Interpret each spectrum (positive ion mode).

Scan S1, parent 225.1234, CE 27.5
strong (>30%): 119.0188 134.0963 [C9H12N+ loss of C2H5NO3] 137.0293 161.1071 [C10H13N2+ loss of CH2O2 + H2O]
medium (5-30%): 56.9651 57.0701 [C4H9+] 84.0807 [C5H10N+] 142.0348 160.0453 161.0291 179.0396 197.1279 [C10H17N2O2+ loss of CO]
weak (<5%): 71.0854 [C5H11+] 91.0540 [C7H7+]
Interpretation: Ion formula C11H17N2O3+; adduct and structure open.

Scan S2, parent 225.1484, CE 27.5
strong (>30%): 61.0286 [C2H5O2+] 69.0335 [C4H5O+] 81.0698 [C6H9+] 93.0696 [C7H9+] 95.0852 [C7H11+] 105.0697 [C8H9+] 109.0647 [C7H9O+] 119.0854 [C9H11+] 121.1010 [C9H13+] 133.1010 [C10H13+ loss of C3H8O3] 137.0961 [C9H13O+ loss of C4H8O2] 147.1166 [C11H15+ loss of C2H6O3] 149.0959 [C10H13O+ loss of C3H8O2] 151.1114 [C10H15O+ loss of C3H6O2]
Interpretation: Ion C13H21O3+, likely [M+H]+ of C13H20O3; structure open.
Ranked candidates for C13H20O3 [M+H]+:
  CC1=CC(=O)CC(C)(C)C1C=CC(O)CO, p=0.10
  something else, p=0.90

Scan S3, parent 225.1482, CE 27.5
strong (>30%): 149.0960 [C10H13O+ loss of C3H8O2]
medium (5-30%): 71.0491 [C4H7O+] 81.0697 [C6H9+] 93.0697 [C7H9+] 95.0854 [C7H11+] 105.0698 [C8H9+] 119.0187 119.0853 [C9H11+] 121.1009 [C9H13+] 123.0803 [C8H11O+] 137.0294 147.1169 [C11H15+ loss of C2H6O3] 189.1275 [C13H17O+ loss of 2 H2O] 207.1378 [C13H19O2+ loss of H2O]
Interpretation: Ion formula C13H21O3+; adduct and structure open.

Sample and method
Study organism: Triticum aestivum
Acquired on: Q Exactive
Data set: Reference metabolome of Triticum aestivum, several tissues, redundant spectra removed
